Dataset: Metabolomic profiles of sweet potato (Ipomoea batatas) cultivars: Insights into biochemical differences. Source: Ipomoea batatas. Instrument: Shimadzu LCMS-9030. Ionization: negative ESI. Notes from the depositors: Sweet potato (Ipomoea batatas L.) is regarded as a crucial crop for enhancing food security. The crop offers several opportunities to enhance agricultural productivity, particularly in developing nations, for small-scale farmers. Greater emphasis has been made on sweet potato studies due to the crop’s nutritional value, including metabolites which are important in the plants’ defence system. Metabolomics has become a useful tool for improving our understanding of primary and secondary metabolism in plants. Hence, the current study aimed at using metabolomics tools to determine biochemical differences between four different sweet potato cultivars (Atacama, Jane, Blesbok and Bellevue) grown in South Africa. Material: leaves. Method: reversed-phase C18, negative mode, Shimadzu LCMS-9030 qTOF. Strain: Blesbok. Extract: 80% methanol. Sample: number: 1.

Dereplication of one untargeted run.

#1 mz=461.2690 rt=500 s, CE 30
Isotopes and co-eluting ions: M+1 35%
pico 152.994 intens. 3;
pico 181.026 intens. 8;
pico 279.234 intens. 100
C23H42O7P-; most likely C23H43O7P as [M-H]-. No structure assigned. Likely class: Glycerophospholipids.
Possible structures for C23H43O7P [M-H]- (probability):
- CCCCCC=CCC=CCCCCCCCC(=O)OCC(O)COP(=O)(O)OCC: 0.50
- CCCCCC=CCC=CCCCCCCCC(=O)OC(CO)COP(=O)(O)OCC (in silico): 0.04
- not listed: 0.46
Peak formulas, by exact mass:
- 181.026 = C5H10O5P-
- 279.234 = C18H31O2-

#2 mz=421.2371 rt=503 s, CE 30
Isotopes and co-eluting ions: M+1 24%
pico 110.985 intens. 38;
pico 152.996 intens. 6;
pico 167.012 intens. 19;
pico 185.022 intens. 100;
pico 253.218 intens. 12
C20H38O7P-; most likely C20H39O7P as [M-H]-. No structure assigned. Likely class: Glycerophospholipids.
Possible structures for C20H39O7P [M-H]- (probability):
- CCCCCCC=CCCCCCCCC(=O)OCC(O)COP(=O)(O)OC (in silico): 0.17
- not listed: 0.83
Peak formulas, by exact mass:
- 110.985 = CH4O4P-
- 152.996 = C3H6O5P-
- 167.012 = C4H8O5P-
- 185.022 = C4H10O6P-
- 253.218 = C16H29O2-

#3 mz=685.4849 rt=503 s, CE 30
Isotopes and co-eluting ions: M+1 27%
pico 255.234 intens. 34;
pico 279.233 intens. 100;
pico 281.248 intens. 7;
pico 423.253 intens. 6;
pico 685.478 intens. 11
C38H70O8P-; most likely C38H71O8P as [M-H]-. No structure assigned.
Possible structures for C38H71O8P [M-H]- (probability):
- CCCCCC=CCC=CCCCCCCCC(=O)OCC(COP(=O)(O)OC)OC(=O)CCCCCCCCCCCCCCC (in silico): 0.13
- CCCCCCC=CCCCCCCCC(=O)OCC(COP(=O)(O)OC)OC(=O)CCCCCCCC=CCCCCCCCC: 0.11
- CCCCCCCC=CCCCCCCCC(=O)OCC(COP(=O)(O)OC)OC(=O)CCCCCCCC=CCCCCCCC: 0.04
- not listed: 0.72
Peak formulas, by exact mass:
- 255.234 = C16H31O2-
- 279.233 = C18H31O2-
- 281.248 = C18H33O2-
- 423.253 = C20H40O7P-
- 685.478 = C38H70O8P- (precursor)

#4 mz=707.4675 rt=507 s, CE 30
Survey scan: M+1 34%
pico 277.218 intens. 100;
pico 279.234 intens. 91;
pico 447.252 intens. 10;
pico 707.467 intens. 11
C40H68O8P-; most likely C40H69O8P as [M-H]-. No structure assigned.
Possible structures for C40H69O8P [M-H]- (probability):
- CCCCCC=CCC=CCC=CCCCCC(=O)OCC(COP(=O)(O)OC)OC(=O)CCCCCCCC=CCC=CCCCCC (in silico): 0.16
- not listed: 0.84
Peak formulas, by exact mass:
- 277.218 = C18H29O2-
- 279.234 = C18H31O2-
- 447.252 = C22H40O7P-
- 707.467 = C40H68O8P- (precursor)

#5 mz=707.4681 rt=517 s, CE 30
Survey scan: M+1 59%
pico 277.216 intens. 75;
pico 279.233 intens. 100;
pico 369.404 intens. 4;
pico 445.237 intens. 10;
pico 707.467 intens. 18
C40H68O8P-; most likely C40H69O8P as [M-H]-. No structure assigned.
Possible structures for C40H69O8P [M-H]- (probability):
- CCCCCC=CCC=CCC=CCCCCC(=O)OCC(COP(=O)(O)OC)OC(=O)CCCCCCCC=CCC=CCCCCC (in silico): 0.16
- not listed: 0.84
Peak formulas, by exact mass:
- 277.216 = C18H29O2-
- 279.233 = C18H31O2-
- 445.237 = C22H38O7P-
- 707.467 = C40H68O8P- (precursor)

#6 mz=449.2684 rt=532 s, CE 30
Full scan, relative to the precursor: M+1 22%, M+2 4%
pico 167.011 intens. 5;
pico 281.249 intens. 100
C22H42O7P-; most likely C22H43O7P as [M-H]-. No structure assigned.
Possible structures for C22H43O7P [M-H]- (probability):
- CCCCCCCCC=CCCCCCCCC(=O)OCC(O)COP(=O)(O)OC: 0.47
- CCCCCCCCC=CCCCCCCCC(=O)OC(CO)COP(=O)(O)OC: 0.17
- (2-methoxy-3-phosphonooxypropyl) (Z)-octadec-9-enoate, CCCCCCCCC=CCCCCCCCC(=O)OCC(COP(=O)(O)O)OC: 0.04
- not listed: 0.32
Peak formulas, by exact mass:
- 167.011 = C4H8O5P-
- 281.249 = C18H33O2-

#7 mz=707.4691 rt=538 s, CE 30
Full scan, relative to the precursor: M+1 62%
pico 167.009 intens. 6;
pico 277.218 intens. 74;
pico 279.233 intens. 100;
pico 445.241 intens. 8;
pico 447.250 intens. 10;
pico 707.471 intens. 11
C40H68O8P-; most likely C40H69O8P as [M-H]-. No structure assigned. Likely class: Glycerophospholipids.
Possible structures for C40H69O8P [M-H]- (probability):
- CCCCCC=CCC=CCC=CCCCCC(=O)OCC(COP(=O)(O)OC)OC(=O)CCCCCCCC=CCC=CCCCCC (in silico): 0.16
- not listed: 0.84
Peak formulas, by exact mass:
- 277.218 = C18H29O2-
- 279.233 = C18H31O2-
- 447.250 = C22H40O7P-
- 707.471 = C40H68O8P- (precursor)

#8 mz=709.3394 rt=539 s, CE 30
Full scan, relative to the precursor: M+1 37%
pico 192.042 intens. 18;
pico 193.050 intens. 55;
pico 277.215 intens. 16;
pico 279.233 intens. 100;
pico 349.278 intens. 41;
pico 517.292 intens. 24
No annotation.

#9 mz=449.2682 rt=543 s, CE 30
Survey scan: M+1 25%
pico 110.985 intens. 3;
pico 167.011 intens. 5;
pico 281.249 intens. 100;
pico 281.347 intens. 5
C22H42O7P-; most likely C22H43O7P as [M-H]-. No structure assigned.
Possible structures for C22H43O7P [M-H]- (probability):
- CCCCCCCCC=CCCCCCCCC(=O)OCC(O)COP(=O)(O)OC: 0.47
- CCCCCCCCC=CCCCCCCCC(=O)OC(CO)COP(=O)(O)OC: 0.17
- (2-methoxy-3-phosphonooxypropyl) (Z)-octadec-9-enoate, CCCCCCCCC=CCCCCCCCC(=O)OCC(COP(=O)(O)O)OC: 0.04
- not listed: 0.32
Peak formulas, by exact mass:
- 167.011 = C4H8O5P-
- 281.249 = C18H33O2-

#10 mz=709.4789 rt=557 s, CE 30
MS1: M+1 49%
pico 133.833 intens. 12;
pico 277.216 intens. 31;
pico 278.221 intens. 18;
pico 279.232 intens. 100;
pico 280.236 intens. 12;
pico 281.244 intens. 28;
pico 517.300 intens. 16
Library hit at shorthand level: *OCC(COP(=O)(O)OC)O* with * = 2 chains, 36:4 in total | C40H71O8P | [M-H]-.
Peak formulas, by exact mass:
- 277.216 = C18H29O2-
- 279.232 = C18H31O2-

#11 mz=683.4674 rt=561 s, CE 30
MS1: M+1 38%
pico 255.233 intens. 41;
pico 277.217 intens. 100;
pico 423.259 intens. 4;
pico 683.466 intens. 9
C38H68O8P-; most likely C38H69O8P as [M-H]-. No structure assigned.
Possible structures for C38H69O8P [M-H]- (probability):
- CCCCCC=CCC=CCC=CCCCCC(=O)OC(COC(=O)CCCCCCCCCCCCCCC)COP(=O)(O)OC (in silico): 0.10
- CCC=CCC=CCC=CCCCCCCCC(=O)OCC(COP(=O)(O)OC)OC(=O)CCCCCCCCCCCCCCC (in silico): 0.07
- not listed: 0.83
Peak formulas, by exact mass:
- 255.233 = C16H31O2-
- 277.217 = C18H29O2-
- 683.466 = C38H68O8P- (precursor)

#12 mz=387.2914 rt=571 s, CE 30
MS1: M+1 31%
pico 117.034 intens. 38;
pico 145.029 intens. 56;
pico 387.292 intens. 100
C25H39O3-; most likely C25H40O3 as [M-H]-. No structure assigned.
Possible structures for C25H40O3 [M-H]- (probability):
- Hexadecyl 3-(4-hydroxyphenyl)prop-2-enoate, CCCCCCCCCCCCCCCCOC(=O)C=Cc1ccc(O)cc1: 0.22
- not listed: 0.78
Peak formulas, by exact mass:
- 117.034 = C8H5O-
- 145.029 = C9H5O2-
- 387.292 = C25H39O3- (precursor)

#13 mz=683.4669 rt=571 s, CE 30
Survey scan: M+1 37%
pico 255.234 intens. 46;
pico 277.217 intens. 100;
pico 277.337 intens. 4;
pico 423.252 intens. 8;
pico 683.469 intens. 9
C38H68O8P-; most likely C38H69O8P as [M-H]-. No structure assigned.
Possible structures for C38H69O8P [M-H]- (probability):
- CCCCCC=CCC=CCC=CCCCCC(=O)OC(COC(=O)CCCCCCCCCCCCCCC)COP(=O)(O)OC (in silico): 0.10
- CCC=CCC=CCC=CCCCCCCCC(=O)OCC(COP(=O)(O)OC)OC(=O)CCCCCCCCCCCCCCC (in silico): 0.07
- not listed: 0.83
Peak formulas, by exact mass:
- 255.234 = C16H31O2-
- 277.217 = C18H29O2-
- 423.252 = C20H40O7P-
- 683.469 = C38H68O8P- (precursor)

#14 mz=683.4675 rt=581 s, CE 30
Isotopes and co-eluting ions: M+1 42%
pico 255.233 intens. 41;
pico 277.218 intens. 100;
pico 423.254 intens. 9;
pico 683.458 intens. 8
C38H68O8P-; most likely C38H69O8P as [M-H]-. No structure assigned.
Possible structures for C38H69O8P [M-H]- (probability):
- CCCCCC=CCC=CCC=CCCCCC(=O)OC(COC(=O)CCCCCCCCCCCCCCC)COP(=O)(O)OC (in silico): 0.10
- CCC=CCC=CCC=CCCCCCCCC(=O)OCC(COP(=O)(O)OC)OC(=O)CCCCCCCCCCCCCCC (in silico): 0.07
- not listed: 0.83
Peak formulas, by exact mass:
- 255.233 = C16H31O2-
- 277.218 = C18H29O2-
- 683.458 = C38H68O8P- (precursor)

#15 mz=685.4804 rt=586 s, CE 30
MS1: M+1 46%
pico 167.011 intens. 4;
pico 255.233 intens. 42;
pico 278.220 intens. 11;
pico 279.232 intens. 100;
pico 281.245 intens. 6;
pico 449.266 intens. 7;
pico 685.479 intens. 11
C38H70O8P-; most likely C38H71O8P as [M-H]-. No structure assigned.
Possible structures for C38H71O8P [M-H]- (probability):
- CCCCCC=CCC=CCCCCCCCC(=O)OCC(COP(=O)(O)OC)OC(=O)CCCCCCCCCCCCCCC (in silico): 0.13
- CCCCCCC=CCCCCCCCC(=O)OCC(COP(=O)(O)OC)OC(=O)CCCCCCCC=CCCCCCCCC: 0.11
- CCCCCCCC=CCCCCCCCC(=O)OCC(COP(=O)(O)OC)OC(=O)CCCCCCCC=CCCCCCCC: 0.04
- not listed: 0.72
Peak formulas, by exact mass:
- 167.011 = C4H8O5P-
- 255.233 = C16H31O2-
- 279.232 = C18H31O2-
- 449.266 = C22H42O7P-
- 685.479 = C38H70O8P- (precursor)

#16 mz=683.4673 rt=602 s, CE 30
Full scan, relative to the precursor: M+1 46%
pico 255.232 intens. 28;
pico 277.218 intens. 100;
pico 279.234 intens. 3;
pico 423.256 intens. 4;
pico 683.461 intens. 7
C38H68O8P-; most likely C38H69O8P as [M-H]-. No structure assigned.
Possible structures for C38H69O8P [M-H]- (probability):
- CCCCCC=CCC=CCC=CCCCCC(=O)OC(COC(=O)CCCCCCCCCCCCCCC)COP(=O)(O)OC (in silico): 0.10
- CCC=CCC=CCC=CCCCCCCCC(=O)OCC(COP(=O)(O)OC)OC(=O)CCCCCCCCCCCCCCC (in silico): 0.07
- not listed: 0.83
Peak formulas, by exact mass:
- 255.232 = C16H31O2-
- 277.218 = C18H29O2-
- 683.461 = C38H68O8P- (precursor)

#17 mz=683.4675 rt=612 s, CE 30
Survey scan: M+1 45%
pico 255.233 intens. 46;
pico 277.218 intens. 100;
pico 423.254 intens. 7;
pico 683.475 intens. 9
C38H68O8P-; most likely C38H69O8P as [M-H]-. No structure assigned. Likely class: Glycerophospholipids.
Possible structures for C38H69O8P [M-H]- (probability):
- CCCCCC=CCC=CCC=CCCCCC(=O)OC(COC(=O)CCCCCCCCCCCCCCC)COP(=O)(O)OC (in silico): 0.10
- CCC=CCC=CCC=CCCCCCCCC(=O)OCC(COP(=O)(O)OC)OC(=O)CCCCCCCCCCCCCCC (in silico): 0.07
- not listed: 0.83
Peak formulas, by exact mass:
- 255.233 = C16H31O2-
- 277.218 = C18H29O2-

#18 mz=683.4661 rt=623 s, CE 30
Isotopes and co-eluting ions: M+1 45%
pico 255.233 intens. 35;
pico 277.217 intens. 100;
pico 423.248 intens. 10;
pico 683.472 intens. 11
C38H68O8P-; most likely C38H69O8P as [M-H]-. No structure assigned.
Possible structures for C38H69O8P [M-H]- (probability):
- CCCCCC=CCC=CCC=CCCCCC(=O)OC(COC(=O)CCCCCCCCCCCCCCC)COP(=O)(O)OC (in silico): 0.10
- CCC=CCC=CCC=CCCCCCCCC(=O)OCC(COP(=O)(O)OC)OC(=O)CCCCCCCCCCCCCCC (in silico): 0.07
- not listed: 0.83
Peak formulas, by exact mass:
- 255.233 = C16H31O2-
- 277.217 = C18H29O2-
- 683.472 = C38H68O8P- (precursor)
